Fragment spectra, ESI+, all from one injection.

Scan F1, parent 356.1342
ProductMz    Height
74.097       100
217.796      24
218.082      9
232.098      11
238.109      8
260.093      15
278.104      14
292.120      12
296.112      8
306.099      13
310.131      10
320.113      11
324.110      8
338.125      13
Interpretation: Ion C16H22NO8+, likely [M+H]+ of C16H21NO8; structure open. Estimated probability 0.91. RT 2.9 min.
Assigned peaks: 74.097: C4H12N+ | 218.082: C12H12NO3+ | 232.098: C13H14NO3+ | 238.109: C12H16NO4+ | 260.093: C14H14NO4+ loss of C2H8O4 | 278.104: C14H16NO5+ loss of C2H6O3 | 306.099: C15H16NO6+ loss of CH6O2 | 310.131: C15H20NO6+ loss of CH2O2 | 320.113: C16H18NO6+ loss of 2 H2O | 324.110: C15H18NO7+ loss of CH4O | 338.125: C16H20NO7+ loss of H2O

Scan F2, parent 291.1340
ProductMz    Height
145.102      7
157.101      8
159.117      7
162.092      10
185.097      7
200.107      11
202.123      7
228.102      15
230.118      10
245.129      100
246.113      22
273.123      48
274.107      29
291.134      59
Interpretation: The ion is C15H19N2O4+. Estimated probability 0.99. RT 3.2 min.
Assigned peaks: 145.102: C11H13+ | 157.101: C12H13+ | 159.117: C12H15+ | 162.092: C10H12NO+ | 185.097: C13H13O+ | 200.107: C13H14NO+ loss of C2H5NO3 | 202.123: C13H16NO+ loss of C2H3NO3 | 230.118: C14H16NO2+ loss of CH3NO2 | 245.129: C14H17N2O2+ loss of CH2O2 | 246.113: C14H16NO3+ loss of CH3NO | 273.123: C15H17N2O3+ loss of H2O | 291.134: precursor

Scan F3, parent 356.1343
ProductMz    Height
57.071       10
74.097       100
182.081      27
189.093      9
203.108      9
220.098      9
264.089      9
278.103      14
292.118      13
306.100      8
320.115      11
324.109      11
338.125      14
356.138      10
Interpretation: Best ion formula, uncertain: C16H22NO8+. Estimated probability 0.90. RT 2.5 min.
Assigned peaks: 57.071: C4H9+ | 74.097: C4H12N+ | 182.081: C9H12NO3+ | 203.108: C13H15O2+ | 220.098: C12H14NO3+ | 278.103: C14H16NO5+ loss of C2H6O3 | 292.118: C15H18NO5+ loss of CH2O2 + H2O | 324.109: C15H18NO7+ loss of CH4O | 338.125: C16H20NO7+ loss of H2O | 356.138: precursor

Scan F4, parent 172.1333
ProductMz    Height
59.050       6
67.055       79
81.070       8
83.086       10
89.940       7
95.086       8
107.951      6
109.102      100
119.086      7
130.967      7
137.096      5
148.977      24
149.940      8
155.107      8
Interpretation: Ion C9H18NO2+, likely [M+NH4]+ of C9H14O2; structure open. Estimated probability 0.93. RT 3.4 min.
Assigned peaks: 59.050: C3H7O+ | 67.055: C5H7+ | 81.070: C6H9+ loss of C3H9NO2 | 83.086: C6H11+ loss of C3H7NO2 | 95.086: C7H11+ loss of C2H7NO2 | 109.102: C8H13+ loss of CH5NO2 | 119.086: C9H11+ loss of 2 H2O + NH3 | 137.096: C9H13O+ loss of H2O + NH3 | 155.107: C9H15O2+ loss of NH3

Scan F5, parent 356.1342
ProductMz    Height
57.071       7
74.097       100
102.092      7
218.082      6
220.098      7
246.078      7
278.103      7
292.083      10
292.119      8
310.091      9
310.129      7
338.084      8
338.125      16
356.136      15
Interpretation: The ion is C16H22NO8+. Estimated probability 0.94. RT 2.2 min.
Assigned peaks: 57.071: C4H9+ | 74.097: C4H12N+ | 102.092: C5H12NO+ | 218.082: C12H12NO3+ | 220.098: C12H14NO3+ | 278.103: C14H16NO5+ loss of C2H6O3 | 292.083: C14H14NO6+ loss of C2H8O2 | 292.119: C15H18NO5+ loss of CH2O2 + H2O | 310.129: C15H20NO6+ loss of CH2O2 | 338.125: C16H20NO7+ loss of H2O | 356.136: precursor

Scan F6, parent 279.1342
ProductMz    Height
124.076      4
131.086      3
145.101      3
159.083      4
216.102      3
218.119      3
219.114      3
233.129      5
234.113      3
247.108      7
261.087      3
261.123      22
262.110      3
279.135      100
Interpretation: The ion is C14H19N2O4+. Estimated probability 0.95. RT 1.8 min.
Assigned peaks: 124.076: C7H10NO+ | 131.086: C10H11+ | 145.101: C11H13+ | 216.102: C13H14NO2+ loss of CH5NO2 | 218.119: C13H16NO2+ loss of CH3NO2 | 219.114: C12H15N2O2+ loss of C2H4O2 | 233.129: C13H17N2O2+ loss of CH2O2 | 234.113: C13H16NO3+ loss of CH3NO | 247.108: C13H15N2O3+ loss of CH4O | 261.123: C14H17N2O3+ loss of H2O | 279.135: precursor

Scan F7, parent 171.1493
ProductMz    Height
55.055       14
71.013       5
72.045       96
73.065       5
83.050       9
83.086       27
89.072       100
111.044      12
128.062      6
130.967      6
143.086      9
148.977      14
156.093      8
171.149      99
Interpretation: Ion C9H19N2O+, likely [M+H]+ of C9H18N2O; structure open. Estimated probability 0.93. RT 2.4 min.
Ranked candidates for C9H18N2O [M+H]+: 3-Cyclohexyl-1,1-dimethylurea, CN(C)C(=O)NC1CCCCC1 43% | not listed 57%
Assigned peaks: 55.055: C4H7+ | 72.045: C3H6NO+ loss of C6H13N | 73.065: C4H9O+ loss of C5H10N2 | 83.050: C5H7O+ loss of C4H12N2 | 83.086: C6H11+ loss of C3H8N2O | 89.072: C3H9N2O+ loss of C6H10 | 171.149: precursor

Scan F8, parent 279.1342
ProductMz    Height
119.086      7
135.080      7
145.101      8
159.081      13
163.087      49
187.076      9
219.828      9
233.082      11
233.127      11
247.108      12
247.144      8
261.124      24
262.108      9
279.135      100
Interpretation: Best ion formula, uncertain: C14H19N2O4+. Estimated probability 0.76. RT 2.3 min.
Assigned peaks: 119.086: C9H11+ | 135.080: C9H11O+ | 145.101: C11H13+ | 159.081: C11H11O+ | 163.087: C9H11N2O+ | 187.076: C12H11O2+ loss of C2H8N2O2 | 233.082: C13H13O4+ loss of CH6N2 | 247.108: C13H15N2O3+ loss of CH4O | 261.124: C14H17N2O3+ loss of H2O | 262.108: C14H16NO4+ loss of NH3 | 279.135: precursor

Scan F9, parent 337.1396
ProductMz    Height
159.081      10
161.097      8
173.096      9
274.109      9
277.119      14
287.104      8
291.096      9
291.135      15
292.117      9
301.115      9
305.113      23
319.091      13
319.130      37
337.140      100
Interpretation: Best ion formula, uncertain: C16H21N2O6+. Estimated probability 0.75. RT 2.0 min.
Assigned peaks: 159.081: C11H11O+ | 161.097: C11H13O+ | 173.096: C12H13O+ | 274.109: C15H16NO4+ loss of CH5NO2 | 277.119: C14H17N2O4+ loss of C2H4O2 | 287.104: C15H15N2O4+ loss of CH6O2 | 291.135: C15H19N2O4+ loss of CH2O2 | 305.113: C15H17N2O5+ loss of CH4O | 319.130: C16H19N2O5+ loss of H2O | 337.140: precursor

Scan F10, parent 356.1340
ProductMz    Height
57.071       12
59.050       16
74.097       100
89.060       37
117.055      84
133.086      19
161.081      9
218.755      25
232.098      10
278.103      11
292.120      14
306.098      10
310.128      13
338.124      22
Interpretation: Ion C16H22NO8+, likely [M+H]+ of C16H21NO8; structure open. Estimated probability 0.84. RT 3.0 min.
Assigned peaks: 57.071: C4H9+ | 59.050: C3H7O+ | 74.097: C4H12N+ | 89.060: C4H9O2+ | 117.055: C5H9O3+ | 133.086: C6H13O3+ | 161.081: C7H13O4+ | 232.098: C13H14NO3+ | 278.103: C14H16NO5+ loss of C2H6O3 | 292.120: C15H18NO5+ loss of CH2O2 + H2O | 306.098: C15H16NO6+ loss of CH6O2 | 338.124: C16H20NO7+ loss of H2O

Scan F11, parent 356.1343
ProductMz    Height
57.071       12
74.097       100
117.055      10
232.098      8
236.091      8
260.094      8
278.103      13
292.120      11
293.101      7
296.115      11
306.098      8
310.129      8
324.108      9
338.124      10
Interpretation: Ion C16H22NO8+, likely [M+H]+ of C16H21NO8; structure open. Estimated probability 0.84. RT 3.3 min.
Assigned peaks: 57.071: C4H9+ | 74.097: C4H12N+ | 117.055: C5H9O3+ | 232.098: C13H14NO3+ | 278.103: C14H16NO5+ loss of C2H6O3 | 292.120: C15H18NO5+ loss of CH2O2 + H2O | 306.098: C15H16NO6+ loss of CH6O2 | 310.129: C15H20NO6+ loss of CH2O2 | 324.108: C15H18NO7+ loss of CH4O | 338.124: C16H20NO7+ loss of H2O

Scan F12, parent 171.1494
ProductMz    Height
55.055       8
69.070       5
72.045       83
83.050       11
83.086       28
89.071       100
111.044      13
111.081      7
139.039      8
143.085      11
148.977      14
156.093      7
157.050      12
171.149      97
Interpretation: Ion C9H19N2O+, likely [M+H]+ of C9H18N2O; structure open. Estimated probability 0.94. RT 2.6 min.
Ranked candidates for C9H18N2O [M+H]+: 3-Cyclohexyl-1,1-dimethylurea, CN(C)C(=O)NC1CCCCC1 35% | not listed 65%
Assigned peaks: 55.055: C4H7+ | 69.070: C5H9+ | 72.045: C3H6NO+ loss of C6H13N | 83.050: C5H7O+ loss of C4H12N2 | 83.086: C6H11+ loss of C3H8N2O | 89.071: C3H9N2O+ loss of C6H10 | 111.081: C7H11O+ loss of C2H8N2 | 171.149: precursor

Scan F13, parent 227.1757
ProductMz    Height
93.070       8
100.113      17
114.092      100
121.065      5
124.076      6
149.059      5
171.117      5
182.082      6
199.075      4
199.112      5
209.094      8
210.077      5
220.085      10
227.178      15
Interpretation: The ion is C12H23N2O2+. Estimated probability 0.98. RT 2.0 min.
Assigned peaks: 93.070: C7H9+ | 100.113: C6H14N+ | 114.092: C6H12NO+ | 121.065: C8H9O+ | 124.076: C7H10NO+ | 227.178: precursor

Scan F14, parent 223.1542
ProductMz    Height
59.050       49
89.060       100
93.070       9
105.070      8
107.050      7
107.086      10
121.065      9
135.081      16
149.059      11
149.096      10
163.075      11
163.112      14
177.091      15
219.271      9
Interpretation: Ion C10H23O5+, likely [M+H]+ of C10H22O5; structure open. Estimated probability 0.95. RT 2.5 min.
Assigned peaks: 59.050: C3H7O+ | 89.060: C4H9O2+ | 93.070: C7H9+ | 105.070: C8H9+ | 107.050: C7H7O+ | 107.086: C8H11+ | 121.065: C8H9O+ | 135.081: C9H11O+ loss of CH12O4

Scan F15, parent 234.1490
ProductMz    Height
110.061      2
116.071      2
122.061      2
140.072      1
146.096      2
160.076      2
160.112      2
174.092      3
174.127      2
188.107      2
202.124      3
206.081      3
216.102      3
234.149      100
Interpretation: The ion is C14H20NO2+. Estimated probability 0.98. RT 1.9 min.
Assigned peaks: 110.061: C6H8NO+ | 116.071: C5H10NO2+ | 122.061: C7H8NO+ | 140.072: C7H10NO2+ loss of C7H10 | 146.096: C10H12N+ loss of C4H8O2 | 160.076: C10H10NO+ loss of C4H10O | 160.112: C11H14N+ loss of C3H6O2 | 174.092: C11H12NO+ loss of C3H8O | 174.127: C12H16N+ loss of C2H4O2 | 188.107: C12H14NO+ loss of C2H6O | 202.124: C13H16NO+ loss of CH4O | 234.149: precursor

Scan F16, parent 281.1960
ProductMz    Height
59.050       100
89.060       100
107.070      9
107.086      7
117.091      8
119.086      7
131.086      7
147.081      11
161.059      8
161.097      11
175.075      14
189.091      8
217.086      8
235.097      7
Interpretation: Ion C13H29O6+, likely [M+H]+ of C13H28O6; structure open. Estimated probability 0.97. RT 3.4 min.
Assigned peaks: 59.050: C3H7O+ | 89.060: C4H9O2+ | 107.070: C4H11O3+ | 107.086: C8H11+ | 117.091: C6H13O2+ | 119.086: C9H11+ | 131.086: C10H11+ | 147.081: C10H11O+

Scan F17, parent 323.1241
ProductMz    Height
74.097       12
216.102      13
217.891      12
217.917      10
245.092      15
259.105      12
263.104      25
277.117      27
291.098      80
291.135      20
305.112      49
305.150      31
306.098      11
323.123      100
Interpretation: The ion is C15H19N2O6+. Estimated probability 0.99. RT 2.0 min.
Assigned peaks: 74.097: C4H12N+ | 216.102: C13H14NO2+ | 245.092: C13H13N2O3+ loss of C2H6O3 | 263.104: C13H15N2O4+ loss of C2H4O2 | 291.098: C14H15N2O5+ loss of CH4O | 306.098: C15H16NO6+ loss of NH3 | 323.123: precursor

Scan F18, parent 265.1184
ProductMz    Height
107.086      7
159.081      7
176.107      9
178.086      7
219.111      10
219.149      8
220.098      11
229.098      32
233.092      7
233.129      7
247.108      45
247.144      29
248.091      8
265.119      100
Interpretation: The ion is C13H17N2O4+. May be an in-source fragment. Estimated probability 0.99. RT 2.0 min.
Assigned peaks: 107.086: C8H11+ | 159.081: C11H11O+ | 176.107: C11H14NO+ loss of C2H3NO3 | 178.086: C10H12NO2+ loss of C3H5NO2 | 220.098: C12H14NO3+ loss of CH3NO | 229.098: C13H13N2O2+ loss of 2 H2O | 247.108: C13H15N2O3+ loss of H2O | 265.119: precursor

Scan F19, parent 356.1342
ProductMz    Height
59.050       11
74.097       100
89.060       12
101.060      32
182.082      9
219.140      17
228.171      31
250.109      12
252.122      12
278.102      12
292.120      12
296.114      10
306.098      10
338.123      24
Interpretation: Ion C16H22NO8+, likely [M+H]+ of C16H21NO8; structure open. Estimated probability 0.92. RT 3.2 min.
Assigned peaks: 59.050: C3H7O+ | 74.097: C4H12N+ | 89.060: C4H9O2+ | 101.060: C5H9O2+ | 182.082: C9H12NO3+ | 250.109: C13H16NO4+ | 278.102: C14H16NO5+ loss of C2H6O3 | 292.120: C15H18NO5+ loss of CH2O2 + H2O | 296.114: C14H18NO6+ loss of C2H4O2 | 306.098: C15H16NO6+ loss of CH6O2

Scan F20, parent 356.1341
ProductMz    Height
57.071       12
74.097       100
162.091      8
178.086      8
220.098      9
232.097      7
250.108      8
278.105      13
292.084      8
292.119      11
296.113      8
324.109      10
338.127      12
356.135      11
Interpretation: Best ion formula, uncertain: C16H22NO8+. Estimated probability 0.84. RT 2.6 min.
Assigned peaks: 57.071: C4H9+ | 74.097: C4H12N+ | 162.091: C10H12NO+ | 178.086: C10H12NO2+ | 220.098: C12H14NO3+ | 232.097: C13H14NO3+ | 250.108: C13H16NO4+ | 292.119: C15H18NO5+ loss of CH2O2 + H2O | 296.113: C14H18NO6+ loss of C2H4O2 | 324.109: C15H18NO7+ loss of CH4O | 356.135: precursor

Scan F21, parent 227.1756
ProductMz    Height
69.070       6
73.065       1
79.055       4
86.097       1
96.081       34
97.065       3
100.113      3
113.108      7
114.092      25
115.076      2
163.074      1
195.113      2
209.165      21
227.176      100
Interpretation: The ion is C12H23N2O2+. Estimated probability 0.99. RT 1.9 min.
Assigned peaks: 69.070: C5H9+ | 79.055: C6H7+ | 96.081: C6H10N+ | 97.065: C6H9O+ | 100.113: C6H14N+ | 113.108: C6H13N2+ | 114.092: C6H12NO+ | 115.076: C6H11O2+ | 209.165: C12H21N2O+ loss of H2O | 227.176: precursor

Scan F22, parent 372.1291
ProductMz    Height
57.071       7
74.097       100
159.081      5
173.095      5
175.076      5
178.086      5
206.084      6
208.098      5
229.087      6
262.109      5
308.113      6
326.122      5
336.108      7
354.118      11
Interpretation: Best ion formula, uncertain: C16H22NO9+. Estimated probability 0.89. RT 2.2 min.
Ranked candidates for C16H21NO9 [M+H]+: O=C(O)c1cc(NCCC2OC(CO)C(O)C(O)C2O)cc(C(=O)O)c1 14% | not listed 86%
Assigned peaks: 57.071: C4H9+ | 74.097: C4H12N+ | 159.081: C11H11O+ | 175.076: C11H11O2+ | 178.086: C10H12NO2+ | 208.098: C11H14NO3+ | 229.087: C14H13O3+ | 262.109: C14H16NO4+

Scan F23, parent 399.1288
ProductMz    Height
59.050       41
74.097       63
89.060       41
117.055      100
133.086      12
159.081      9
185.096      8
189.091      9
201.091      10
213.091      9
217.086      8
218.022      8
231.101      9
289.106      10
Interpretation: Ion C18H23O10+, likely [M+H]+ of C18H22O10; structure open. Estimated probability 0.94. RT 3.6 min.
Assigned peaks: 59.050: C3H7O+ | 89.060: C4H9O2+ | 117.055: C5H9O3+ | 133.086: C6H13O3+ | 159.081: C11H11O+ | 185.096: C13H13O+ | 201.091: C13H13O2+ | 213.091: C14H13O2+ | 217.086: C13H13O3+

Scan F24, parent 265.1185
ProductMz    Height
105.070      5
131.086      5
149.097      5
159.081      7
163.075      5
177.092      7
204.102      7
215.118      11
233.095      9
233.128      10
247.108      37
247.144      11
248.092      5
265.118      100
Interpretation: The ion is C13H17N2O4+. Estimated probability 0.98. RT 2.3 min.
Assigned peaks: 105.070: C8H9+ | 131.086: C10H11+ | 149.097: C10H13O+ | 159.081: C11H11O+ | 163.075: C10H11O2+ | 177.092: C11H13O2+ loss of C2H4N2O2 | 204.102: C12H14NO2+ loss of CH3NO2 | 247.108: C13H15N2O3+ loss of H2O | 248.092: C13H14NO4+ loss of NH3 | 265.118: precursor

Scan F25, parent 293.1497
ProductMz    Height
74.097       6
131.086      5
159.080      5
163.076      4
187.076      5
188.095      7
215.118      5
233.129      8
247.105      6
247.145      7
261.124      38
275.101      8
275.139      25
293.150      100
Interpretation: The ion is C15H21N2O4+. Estimated probability 0.97. RT 2.2 min.
Assigned peaks: 74.097: C4H12N+ | 131.086: C10H11+ | 159.080: C11H11O+ | 163.076: C10H11O2+ | 187.076: C12H11O2+ | 188.095: C11H12N2O+• | 215.118: C13H15N2O+ loss of C2H6O3 | 233.129: C13H17N2O2+ loss of C2H4O2 | 247.145: C14H19N2O2+ loss of CH2O2 | 261.124: C14H17N2O3+ loss of CH4O | 275.139: C15H19N2O3+ loss of H2O | 293.150: precursor

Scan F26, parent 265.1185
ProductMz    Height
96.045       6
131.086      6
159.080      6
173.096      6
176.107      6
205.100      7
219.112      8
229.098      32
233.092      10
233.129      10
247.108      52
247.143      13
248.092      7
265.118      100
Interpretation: The ion is C13H17N2O4+. May be an in-source fragment. Estimated probability 0.99. RT 1.9 min.
Assigned peaks: 96.045: C5H6NO+ | 131.086: C10H11+ | 159.080: C11H11O+ | 173.096: C12H13O+ loss of CH4N2O3 | 229.098: C13H13N2O2+ loss of 2 H2O | 247.108: C13H15N2O3+ loss of H2O | 248.092: C13H14NO4+ loss of NH3 | 265.118: precursor

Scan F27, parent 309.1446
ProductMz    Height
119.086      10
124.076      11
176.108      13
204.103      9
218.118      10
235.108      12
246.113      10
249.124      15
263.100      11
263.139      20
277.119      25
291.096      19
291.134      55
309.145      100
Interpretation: The ion is C15H21N2O5+. Estimated probability 0.98. RT 2.1 min.
Assigned peaks: 119.086: C9H11+ | 124.076: C7H10NO+ | 176.108: C11H14NO+ | 204.103: C12H14NO2+ | 218.118: C13H16NO2+ loss of C2H5NO3 | 235.108: C12H15N2O3+ loss of C3H6O2 | 246.113: C14H16NO3+ loss of CH5NO2 | 249.124: C13H17N2O3+ loss of C2H4O2 | 263.139: C14H19N2O3+ loss of CH2O2 | 277.119: C14H17N2O4+ loss of CH4O | 291.134: C15H19N2O4+ loss of H2O | 309.145: precursor

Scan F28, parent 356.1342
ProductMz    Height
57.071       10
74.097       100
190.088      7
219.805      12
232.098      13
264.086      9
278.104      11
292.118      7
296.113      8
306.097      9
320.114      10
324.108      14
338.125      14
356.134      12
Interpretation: The ion is C16H22NO8+. Estimated probability 0.98. RT 2.7 min.
Assigned peaks: 57.071: C4H9+ | 74.097: C4H12N+ | 190.088: C11H12NO2+ | 232.098: C13H14NO3+ | 278.104: C14H16NO5+ loss of C2H6O3 | 320.114: C16H18NO6+ loss of 2 H2O | 338.125: C16H20NO7+ loss of H2O | 356.134: precursor

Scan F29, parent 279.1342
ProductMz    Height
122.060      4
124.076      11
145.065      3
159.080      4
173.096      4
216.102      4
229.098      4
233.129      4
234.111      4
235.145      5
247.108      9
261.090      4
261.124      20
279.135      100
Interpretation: The ion is C14H19N2O4+. Estimated probability 0.95. RT 1.9 min.
Assigned peaks: 122.060: C7H8NO+ | 124.076: C7H10NO+ | 145.065: C10H9O+ | 159.080: C11H11O+ | 173.096: C12H13O+ | 216.102: C13H14NO2+ loss of CH5NO2 | 229.098: C13H13N2O2+ loss of CH6O2 | 233.129: C13H17N2O2+ loss of CH2O2 | 235.145: C13H19N2O2+ loss of CO2 | 247.108: C13H15N2O3+ loss of CH4O | 261.124: C14H17N2O3+ loss of H2O | 279.135: precursor

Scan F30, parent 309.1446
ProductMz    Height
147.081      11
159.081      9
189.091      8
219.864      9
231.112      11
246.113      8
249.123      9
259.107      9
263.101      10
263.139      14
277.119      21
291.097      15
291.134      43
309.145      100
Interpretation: The ion is C15H21N2O5+. Estimated probability 0.99. RT 2.1 min.
Assigned peaks: 147.081: C10H11O+ | 159.081: C11H11O+ | 189.091: C12H13O2+ | 246.113: C14H16NO3+ loss of CH5NO2 | 249.123: C13H17N2O3+ loss of C2H4O2 | 277.119: C14H17N2O4+ loss of CH4O | 291.134: C15H19N2O4+ loss of H2O | 309.145: precursor

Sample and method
Source given for the study: environmental samples
MS platform: Q Exactive HF
Preparation in this study: Seawater DOM solid-phase extracted on PPL cartridges; LC-MS/MS in positive mode on a Q Exactive HF.
Sample: material: seawater dissolved organic matter; method: LC-MS/MS positive mode, Q Exactive HF; extract: PPL solid-phase extraction; setting: ocean cast 43
Project: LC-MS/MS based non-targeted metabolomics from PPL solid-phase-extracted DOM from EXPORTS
Tags: DOM, LC-MS/MS
